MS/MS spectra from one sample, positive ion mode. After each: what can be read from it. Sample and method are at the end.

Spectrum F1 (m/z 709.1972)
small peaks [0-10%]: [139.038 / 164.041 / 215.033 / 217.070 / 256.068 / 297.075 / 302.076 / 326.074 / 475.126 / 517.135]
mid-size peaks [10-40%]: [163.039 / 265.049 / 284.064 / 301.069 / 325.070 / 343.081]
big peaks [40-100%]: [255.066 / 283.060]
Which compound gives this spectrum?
Composition C32H37O18+; not identified further. Elutes at 2.5 min.
Assigned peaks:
215.033 C12H7O4+
217.070 C9H13O6+
255.066 C15H11O4+
265.049 C16H9O4+
283.060 C16H11O5+
325.070 C18H13O6+
343.081 C18H15O7+
517.135 C25H25O12+

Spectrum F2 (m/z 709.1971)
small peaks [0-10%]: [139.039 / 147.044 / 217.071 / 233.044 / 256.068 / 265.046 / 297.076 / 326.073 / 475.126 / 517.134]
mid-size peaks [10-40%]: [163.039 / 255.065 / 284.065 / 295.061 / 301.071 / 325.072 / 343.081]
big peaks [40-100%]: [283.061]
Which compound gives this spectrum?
Composition C32H37O18+; not identified further. Elutes at 2.6 min.
Assigned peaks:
139.039 C7H7O3+
147.044 C9H7O2+
217.071 C9H13O6+
233.044 C12H9O5+
255.065 C15H11O4+
283.061 C16H11O5+
295.061 C17H11O5+
297.076 C17H13O5+
301.071 C16H13O6+
343.081 C18H15O7+
517.134 C25H25O12+

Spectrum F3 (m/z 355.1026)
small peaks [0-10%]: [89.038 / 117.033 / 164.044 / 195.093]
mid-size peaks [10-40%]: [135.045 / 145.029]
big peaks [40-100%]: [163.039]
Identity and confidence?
C16H18O9, seen as [M+H]+. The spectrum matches Chlorogenic Acid, O=C(C=Cc1ccc(O)c(O)c1)OC1CC(O)(C(=O)O)CC(O)C1O (MSI level 2). Alternative with the same formula: Cryptochlorogenic acid (O=C(C=Cc1ccc(O)c(O)c1)OC1C(O)CC(O)(C(=O)O)CC1O). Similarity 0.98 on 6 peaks. Elutes at 2.6 min.
Assigned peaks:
89.038 C7H5+
117.033 C8H5O+
135.045 C8H7O2+
145.029 C9H5O2+

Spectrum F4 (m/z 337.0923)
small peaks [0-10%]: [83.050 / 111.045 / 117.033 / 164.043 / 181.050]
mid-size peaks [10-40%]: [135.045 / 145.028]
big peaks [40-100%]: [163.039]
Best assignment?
Ion C16H17O8+, likely [M+H]+ of C16H16O8; structure open. Likely class: Cinnamic acids and derivatives. Elutes at 2.7 min.
Candidates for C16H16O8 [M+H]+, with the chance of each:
Dactylifric acid, O=C(C=Cc1ccc(O)c(O)c1)OC1C=C(C(=O)O)CC(O)C1O 0.14
3-Caffeoylquinic acid lactone, O=C(C=Cc1ccc(O)c(O)c1)OC1CC2(O)CC(OC2=O)C1O 0.09
4-o-caffeoylshikimic acid, O=C(C=Cc1ccc(O)c(O)c1)OC1C(O)C=C(C(=O)O)CC1O 0.07
O=C(C=Cc1ccc(O)c(O)c1)OC12CC(O)C(O)C(C1)OC2=O 0.05
other 0.65
Assigned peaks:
111.045 C6H7O2+
117.033 C8H5O+
135.045 C8H7O2+
145.028 C9H5O2+
181.050 C9H9O4+

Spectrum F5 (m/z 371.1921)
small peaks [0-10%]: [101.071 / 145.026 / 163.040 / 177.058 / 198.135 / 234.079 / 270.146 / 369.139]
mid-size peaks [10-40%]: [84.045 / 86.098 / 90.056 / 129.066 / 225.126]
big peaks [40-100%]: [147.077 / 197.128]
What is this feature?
Ion C16H27N4O6+, likely [M+H]+ of C16H26N4O6; structure open. Likely class: Polypeptides. Elutes at 2.8 min.
Candidates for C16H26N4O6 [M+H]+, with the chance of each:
CCC(C)C(NC(=O)C1CCC(=O)N1)C(=O)NCC(=O)NC(C)C(=O)O (in silico) 0.13
CC(C)CC(NC(=O)C1CCC(=O)N1)C(=O)NCC(=O)NC(C)C(=O)O (in silico) 0.03
other 0.84
Assigned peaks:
84.045 C4H6NO+
101.071 C4H9N2O+
129.066 C5H9N2O2+
147.077 C5H11N2O3+
197.128 C10H17N2O2+
225.126 C14H15N3+•

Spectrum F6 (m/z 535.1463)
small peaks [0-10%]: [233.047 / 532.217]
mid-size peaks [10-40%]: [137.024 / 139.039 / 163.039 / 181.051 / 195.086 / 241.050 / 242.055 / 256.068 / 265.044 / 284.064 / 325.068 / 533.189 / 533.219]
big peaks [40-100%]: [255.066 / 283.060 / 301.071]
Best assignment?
Composition C25H27O13+; not identified further. Elutes at 2.8 min.
Assigned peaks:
137.024 C7H5O3+
139.039 C7H7O3+
181.051 C9H9O4+
195.086 C7H15O6+
241.050 C14H9O4+
255.066 C15H11O4+
283.060 C16H11O5+
301.071 C16H13O6+

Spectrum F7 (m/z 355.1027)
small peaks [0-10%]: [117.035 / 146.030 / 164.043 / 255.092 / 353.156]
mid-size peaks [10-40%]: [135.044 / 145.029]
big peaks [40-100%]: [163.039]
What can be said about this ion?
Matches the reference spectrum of Chlorogenic Acid. Formula C16H18O9, ion [M+H]+, structure OC1CC(O)(C(=O)O)CC(OC(=O)C=Cc2ccc(O)c(O)c2)C1O. The isomer Cryptochlorogenic acid (O=C(C=Cc1ccc(O)c(O)c1)OC1C(O)CC(O)(C(=O)O)CC1O) fits about as well. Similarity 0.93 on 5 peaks. Elutes at 2.8 min.
Assigned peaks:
135.044 C8H7O2+
145.029 C9H5O2+

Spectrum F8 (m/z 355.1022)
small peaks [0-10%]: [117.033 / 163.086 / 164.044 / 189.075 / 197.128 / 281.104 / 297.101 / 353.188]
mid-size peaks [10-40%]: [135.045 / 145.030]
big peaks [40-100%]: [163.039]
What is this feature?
Chlorogenic Acid, C16H18O9, [M+H]+, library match (level 2). SMILES O=C(C=Cc1ccc(O)c(O)c1)OC1CC(O)(C(=O)O)CC(O)C1O Could also be Cryptochlorogenic acid (O=C(C=Cc1ccc(O)c(O)c1)OC1C(O)CC(O)(C(=O)O)CC1O). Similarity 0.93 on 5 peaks. Elutes at 3.0 min.
Assigned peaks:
117.033 C8H5O+

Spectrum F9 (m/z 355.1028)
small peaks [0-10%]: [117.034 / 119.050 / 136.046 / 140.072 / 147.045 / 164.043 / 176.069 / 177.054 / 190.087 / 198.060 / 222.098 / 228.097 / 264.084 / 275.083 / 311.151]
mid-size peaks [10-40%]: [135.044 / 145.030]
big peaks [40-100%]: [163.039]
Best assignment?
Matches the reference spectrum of Chlorogenic Acid. Formula C16H18O9, ion [M+H]+, structure O=C(C=Cc1ccc(O)c(O)c1)OC1CC(O)(C(=O)O)CC(O)C1O. Ambiguous: Cryptochlorogenic acid (O=C(C=Cc1ccc(O)c(O)c1)OC1C(O)CC(O)(C(=O)O)CC1O) fits too. Belongs to Organic oxygen compounds / Organooxygen compounds. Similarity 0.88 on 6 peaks. Elutes at 3.1 min.
Assigned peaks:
117.034 C8H5O+
135.044 C8H7O2+

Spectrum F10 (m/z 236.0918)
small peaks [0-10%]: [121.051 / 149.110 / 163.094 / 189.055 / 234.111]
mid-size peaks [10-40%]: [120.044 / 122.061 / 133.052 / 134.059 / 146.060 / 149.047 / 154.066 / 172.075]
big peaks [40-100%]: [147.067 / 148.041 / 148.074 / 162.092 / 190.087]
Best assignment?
Ion C12H14NO4+, likely [M+H]+ of C12H13NO4; structure open. Elutes at 3.3 min.
Assigned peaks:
120.044 C7H6NO+
122.061 C7H8NO+
133.052 C8H7NO+•
146.060 C9H8NO+
147.067 C9H9NO+•
154.066 C11H8N+
162.092 C10H12NO+
172.075 C11H10NO+
189.055 C11H9O3+
190.087 C11H12NO2+

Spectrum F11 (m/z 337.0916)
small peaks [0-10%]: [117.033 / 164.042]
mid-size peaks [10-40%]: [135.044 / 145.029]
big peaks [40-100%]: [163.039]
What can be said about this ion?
Ion C16H17O8+, likely [M+H]+ of C16H16O8; structure open. Elutes at 3.3 min.
Candidates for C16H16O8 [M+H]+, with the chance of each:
Dactylifric acid, O=C(C=Cc1ccc(O)c(O)c1)OC1C=C(C(=O)O)CC(O)C1O 0.14
3-Caffeoylquinic acid lactone, O=C(C=Cc1ccc(O)c(O)c1)OC1CC2(O)CC(OC2=O)C1O 0.09
4-o-caffeoylshikimic acid, O=C(C=Cc1ccc(O)c(O)c1)OC1C(O)C=C(C(=O)O)CC1O 0.07
O=C(C=Cc1ccc(O)c(O)c1)OC12CC(O)C(O)C(C1)OC2=O 0.05
other 0.65
Assigned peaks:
117.033 C8H5O+
135.044 C8H7O2+
145.029 C9H5O2+

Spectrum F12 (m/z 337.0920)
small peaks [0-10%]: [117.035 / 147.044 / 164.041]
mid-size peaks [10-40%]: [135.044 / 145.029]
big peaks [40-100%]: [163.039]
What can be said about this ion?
Ion C16H17O8+, likely [M+H]+ of C16H16O8; structure open. Likely class: Cinnamic acids and derivatives. Elutes at 3.3 min.
Candidates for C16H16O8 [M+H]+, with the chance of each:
Dactylifric acid, O=C(C=Cc1ccc(O)c(O)c1)OC1C=C(C(=O)O)CC(O)C1O 0.14
3-Caffeoylquinic acid lactone, O=C(C=Cc1ccc(O)c(O)c1)OC1CC2(O)CC(OC2=O)C1O 0.09
4-o-caffeoylshikimic acid, O=C(C=Cc1ccc(O)c(O)c1)OC1C(O)C=C(C(=O)O)CC1O 0.07
O=C(C=Cc1ccc(O)c(O)c1)OC12CC(O)C(O)C(C1)OC2=O 0.05
other 0.65
Assigned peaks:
135.044 C8H7O2+
145.029 C9H5O2+

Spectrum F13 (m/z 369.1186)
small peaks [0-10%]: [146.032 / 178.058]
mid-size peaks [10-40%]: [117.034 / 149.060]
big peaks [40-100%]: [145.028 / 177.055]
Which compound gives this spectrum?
[M+H]+ of C17H20O9: 3-O-Feruloylquinic acid, COc1cc(C=CC(=O)OC2CC(O)(C(=O)O)CC(O)C2O)ccc1O, or an isomer much like it. Likely class: Organooxygen compounds. Elutes at 3.3 min.
Candidates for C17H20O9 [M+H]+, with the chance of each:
3-O-Feruloylquinic acid, COc1cc(C=CC(=O)OC2CC(O)(C(=O)O)CC(O)C2O)ccc1O 0.35
COc1ccc(C=CC(=O)OC2CC(O)(C(=O)O)CC(O)C2O)cc1O 0.08
4-Feruloylquinic acid, COc1cc(C=CC(=O)OC2C(O)CC(O)(C(=O)O)CC2O)ccc1O 0.04
other 0.53
Assigned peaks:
117.034 C8H5O+
145.028 C9H5O2+
149.060 C9H9O2+
177.055 C10H9O3+

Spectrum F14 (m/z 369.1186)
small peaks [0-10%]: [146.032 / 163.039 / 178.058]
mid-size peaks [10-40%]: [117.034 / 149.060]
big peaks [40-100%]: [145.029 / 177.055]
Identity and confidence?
[M+H]+ of C17H20O9: 3-O-Feruloylquinic acid, COc1cc(C=CC(=O)OC2CC(O)(C(=O)O)CC(O)C2O)ccc1O, or an isomer much like it. Likely class: Organooxygen compounds. Elutes at 3.4 min.
Candidates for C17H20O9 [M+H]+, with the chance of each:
3-O-Feruloylquinic acid, COc1cc(C=CC(=O)OC2CC(O)(C(=O)O)CC(O)C2O)ccc1O 0.36
COc1ccc(C=CC(=O)OC2CC(O)(C(=O)O)CC(O)C2O)cc1O 0.08
4-Feruloylquinic acid, COc1cc(C=CC(=O)OC2C(O)CC(O)(C(=O)O)CC2O)ccc1O 0.04
other 0.52
Assigned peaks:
117.034 C8H5O+
145.029 C9H5O2+
149.060 C9H9O2+
177.055 C10H9O3+

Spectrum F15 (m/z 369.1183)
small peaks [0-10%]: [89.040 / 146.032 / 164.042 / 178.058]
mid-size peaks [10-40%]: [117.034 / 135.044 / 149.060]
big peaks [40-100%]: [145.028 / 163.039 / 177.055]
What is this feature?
[M+H]+ of C17H20O9: 3-O-Feruloylquinic acid, COc1cc(C=CC(=O)OC2CC(O)(C(=O)O)CC(O)C2O)ccc1O, or an isomer much like it. Likely class: Organooxygen compounds. Elutes at 3.4 min.
Candidates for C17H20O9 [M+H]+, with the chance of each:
3-O-Feruloylquinic acid, COc1cc(C=CC(=O)OC2CC(O)(C(=O)O)CC(O)C2O)ccc1O 0.36
COc1ccc(C=CC(=O)OC2CC(O)(C(=O)O)CC(O)C2O)cc1O 0.08
4-Feruloylquinic acid, COc1cc(C=CC(=O)OC2C(O)CC(O)(C(=O)O)CC2O)ccc1O 0.04
other 0.52
Assigned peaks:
117.034 C8H5O+
135.044 C8H7O2+
145.028 C9H5O2+
149.060 C9H9O2+
177.055 C10H9O3+

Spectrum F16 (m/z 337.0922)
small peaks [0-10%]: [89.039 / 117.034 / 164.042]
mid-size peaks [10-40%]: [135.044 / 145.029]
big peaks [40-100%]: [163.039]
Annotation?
Ion C16H17O8+, likely [M+H]+ of C16H16O8; structure open. Elutes at 3.5 min.
Candidates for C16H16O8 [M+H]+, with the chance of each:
Dactylifric acid, O=C(C=Cc1ccc(O)c(O)c1)OC1C=C(C(=O)O)CC(O)C1O 0.14
3-Caffeoylquinic acid lactone, O=C(C=Cc1ccc(O)c(O)c1)OC1CC2(O)CC(OC2=O)C1O 0.09
4-o-caffeoylshikimic acid, O=C(C=Cc1ccc(O)c(O)c1)OC1C(O)C=C(C(=O)O)CC1O 0.07
O=C(C=Cc1ccc(O)c(O)c1)OC12CC(O)C(O)C(C1)OC2=O 0.05
other 0.65
Assigned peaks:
117.034 C8H5O+
135.044 C8H7O2+
145.029 C9H5O2+

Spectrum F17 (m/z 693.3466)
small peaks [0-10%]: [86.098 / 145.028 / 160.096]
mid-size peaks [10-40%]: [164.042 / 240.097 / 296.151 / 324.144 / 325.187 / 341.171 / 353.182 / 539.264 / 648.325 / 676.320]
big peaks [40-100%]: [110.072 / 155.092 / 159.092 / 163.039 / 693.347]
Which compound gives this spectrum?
Ion C33H45N10O7+, likely [M+H]+ of C33H44N10O7; structure open. Elutes at 3.7 min.
Assigned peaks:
110.072 C5H8N3+
145.028 C9H5O2+
155.092 C6H11N4O+
159.092 C10H11N2+
240.097 C10H14N3O4+
296.151 C16H18N5O+
325.187 C15H25N4O4+
341.171 C16H25N2O6+
353.182 C16H25N4O5+
648.325 C32H42N9O6+
676.320 C33H42N9O7+
693.347 C33H45N10O7+ precursor

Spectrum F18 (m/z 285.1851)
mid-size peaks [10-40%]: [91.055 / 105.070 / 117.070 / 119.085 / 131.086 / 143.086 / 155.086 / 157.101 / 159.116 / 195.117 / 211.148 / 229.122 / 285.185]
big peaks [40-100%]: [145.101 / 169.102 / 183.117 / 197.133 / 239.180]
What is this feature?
Composition C19H25O2+; not identified further. Elutes at 3.7 min.
Assigned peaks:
91.055 C7H7+
105.070 C8H9+
117.070 C9H9+
119.085 C9H11+
131.086 C10H11+
143.086 C11H11+
145.101 C11H13+
155.086 C12H11+
157.101 C12H13+
159.116 C12H15+
169.102 C13H13+
183.117 C14H15+
195.117 C15H15+
197.133 C15H17+
211.148 C16H19+
229.122 C15H17O2+
239.180 C18H23+
285.185 C19H25O2+ precursor

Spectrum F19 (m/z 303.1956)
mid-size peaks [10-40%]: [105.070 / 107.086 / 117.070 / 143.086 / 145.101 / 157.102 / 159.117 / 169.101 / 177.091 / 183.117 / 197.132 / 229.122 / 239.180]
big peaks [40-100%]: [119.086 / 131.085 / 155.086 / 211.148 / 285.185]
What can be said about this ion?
Composition C19H27O3+; not identified further. Elutes at 3.8 min.
Assigned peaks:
105.070 C8H9+
107.086 C8H11+
117.070 C9H9+
119.086 C9H11+
131.085 C10H11+
143.086 C11H11+
145.101 C11H13+
155.086 C12H11+
157.102 C12H13+
159.117 C12H15+
169.101 C13H13+
177.091 C11H13O2+
183.117 C14H15+
197.132 C15H17+
211.148 C16H19+
229.122 C15H17O2+
239.180 C18H23+
285.185 C19H25O2+

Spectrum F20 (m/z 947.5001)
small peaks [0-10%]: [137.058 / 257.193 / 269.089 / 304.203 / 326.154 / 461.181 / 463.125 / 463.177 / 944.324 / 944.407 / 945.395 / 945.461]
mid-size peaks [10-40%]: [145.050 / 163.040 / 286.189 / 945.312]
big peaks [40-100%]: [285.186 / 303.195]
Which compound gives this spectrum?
Unassigned. Elutes at 3.8 min.

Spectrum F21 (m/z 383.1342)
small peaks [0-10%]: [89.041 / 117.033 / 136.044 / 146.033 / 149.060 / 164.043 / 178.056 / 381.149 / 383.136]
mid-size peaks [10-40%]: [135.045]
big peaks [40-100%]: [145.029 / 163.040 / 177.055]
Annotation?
Ion C18H23O9+, likely [M+H]+ of C18H22O9; structure open. Elutes at 3.8 min.
Candidates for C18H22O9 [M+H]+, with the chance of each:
Ethyl chlorogenate, CCOC(=O)C1(O)CC(O)C(O)C(OC(=O)C=Cc2ccc(O)c(O)c2)C1 0.44
Ethyl 4-O-caffeoylquinate, CCOC(=O)C1(O)CC(O)C(OC(=O)C=Cc2ccc(O)c(O)c2)C(O)C1 0.06
COC(=O)C1(O)CC(O)C(OC(=O)C=Cc2ccc(O)c(OC)c2)C(O)C1 0.03
other 0.47
Assigned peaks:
117.033 C8H5O+
135.045 C8H7O2+
145.029 C9H5O2+
149.060 C9H9O2+
177.055 C10H9O3+
383.136 C18H23O9+ precursor

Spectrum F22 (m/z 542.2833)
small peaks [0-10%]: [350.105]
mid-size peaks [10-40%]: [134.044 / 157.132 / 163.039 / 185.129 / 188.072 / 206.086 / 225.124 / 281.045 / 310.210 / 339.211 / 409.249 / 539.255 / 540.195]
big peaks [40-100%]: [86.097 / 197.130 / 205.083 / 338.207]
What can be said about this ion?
Ion C24H40N5O9+, likely [M+H]+ of C24H39N5O9; structure open. Elutes at 3.9 min.
Assigned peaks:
86.097 C5H12N+
134.044 C4H8NO4+
185.129 C9H17N2O2+
205.083 C7H13N2O5+
225.124 C11H17N2O3+
281.045 C16H9O5+
338.207 C17H28N3O4+
409.249 C23H31N5O2+•

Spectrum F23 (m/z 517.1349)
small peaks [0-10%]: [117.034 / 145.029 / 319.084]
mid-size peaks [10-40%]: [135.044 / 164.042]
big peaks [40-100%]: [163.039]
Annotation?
[M+H]+ of C25H24O12: Isochlorogenic acid A, O=C(C=Cc1ccc(O)c(O)c1)OC1CC(O)(C(=O)O)CC(OC(=O)C=Cc2ccc(O)c(O)c2)C1O, or an isomer much like it. Elutes at 4.0 min.
Candidates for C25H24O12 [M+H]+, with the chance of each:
Isochlorogenic acid A, O=C(C=Cc1ccc(O)c(O)c1)OC1CC(O)(C(=O)O)CC(OC(=O)C=Cc2ccc(O)c(O)c2)C1O 0.42
3,4-di-O-caffeoylquinic acid, O=C(C=Cc1ccc(O)c(O)c1)OC1CC(O)(C(=O)O)CC(O)C1OC(=O)C=Cc1ccc(O)c(O)c1 0.17
Cynarin, O=C(C=Cc1ccc(O)c(O)c1)OC1CC(OC(=O)C=Cc2ccc(O)c(O)c2)(C(=O)O)CC(O)C1O 0.13
1,4-Dicaffeoylquinic acid, O=C(C=Cc1ccc(O)c(O)c1)OC1C(O)CC(OC(=O)C=Cc2ccc(O)c(O)c2)(C(=O)O)CC1O 0.06
other 0.22
Assigned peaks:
135.044 C8H7O2+
145.029 C9H5O2+

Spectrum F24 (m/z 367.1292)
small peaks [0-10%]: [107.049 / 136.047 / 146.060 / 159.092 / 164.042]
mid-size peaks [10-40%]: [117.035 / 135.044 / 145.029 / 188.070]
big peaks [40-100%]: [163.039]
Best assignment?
Neutral formula C20H18N2O5 ([M+H]+); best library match N-Caffeoyltryptophan, SMILES O=C(C=Cc1ccc(O)c(O)c1)NC(Cc1c[nH]c2ccccc12)C(=O)O. Elutes at 4.5 min.
Assigned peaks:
107.049 C7H7O+
117.035 C8H5O+
135.044 C8H7O2+ (*C=Cc1ccc(O)c(O)c1)
145.029 C9H5O2+
146.060 C9H8NO+
159.092 C10H11N2+ tryptophan immonium
188.070 C11H10NO2+ (*C(Cc1c[nH]c2ccccc12)C(=O)O)

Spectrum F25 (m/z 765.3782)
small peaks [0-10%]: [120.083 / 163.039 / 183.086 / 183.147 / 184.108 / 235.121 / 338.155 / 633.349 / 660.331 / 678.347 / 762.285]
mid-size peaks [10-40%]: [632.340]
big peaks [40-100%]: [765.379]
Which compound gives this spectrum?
No confident match or formula. Elutes at 5.3 min.

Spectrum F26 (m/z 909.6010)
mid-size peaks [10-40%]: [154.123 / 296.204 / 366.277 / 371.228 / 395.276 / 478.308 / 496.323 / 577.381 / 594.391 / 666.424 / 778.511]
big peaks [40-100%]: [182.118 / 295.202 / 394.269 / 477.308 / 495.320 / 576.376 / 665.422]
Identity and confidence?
No annotation. Elutes at 6.5 min.

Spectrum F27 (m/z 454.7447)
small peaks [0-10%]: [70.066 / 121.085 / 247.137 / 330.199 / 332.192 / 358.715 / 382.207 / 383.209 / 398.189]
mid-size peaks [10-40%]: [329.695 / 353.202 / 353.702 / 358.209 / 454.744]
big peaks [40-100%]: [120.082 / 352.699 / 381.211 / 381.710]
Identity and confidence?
Unassigned. Elutes at 6.7 min.

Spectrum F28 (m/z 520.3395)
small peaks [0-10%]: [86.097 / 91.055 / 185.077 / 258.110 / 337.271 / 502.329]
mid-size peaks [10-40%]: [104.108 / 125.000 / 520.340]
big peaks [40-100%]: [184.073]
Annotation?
LPC 18:2, C26H50NO7P, [M+H]+; lysophosphatidylcholine by its class-specific fragments. Elutes at 6.8 min.
Assigned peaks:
86.097 C5H12N+
104.108 C5H14NO+
125.000 C2H6O4P+
184.073 C5H15NO4P+
502.329 C26H49NO6P+
520.340 C26H51NO7P+ precursor

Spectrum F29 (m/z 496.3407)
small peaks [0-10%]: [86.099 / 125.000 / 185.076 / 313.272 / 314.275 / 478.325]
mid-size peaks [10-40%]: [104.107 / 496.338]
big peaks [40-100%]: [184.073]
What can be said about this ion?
lysophosphatidylcholine; LPC 16:0; C24H50NO7P; [M+H]+. Elutes at 7.0 min.
Assigned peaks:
104.107 C5H14NO+
125.000 C2H6O4P+
184.073 C5H15NO4P+
496.338 C24H51NO7P+ precursor

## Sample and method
Source given for the study: food metagenome
Acquired on: maXis
Method: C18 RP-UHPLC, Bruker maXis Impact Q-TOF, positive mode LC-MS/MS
Material: food and beverage
Extract: ethanol
Project: Global Foodomics dataset 3500
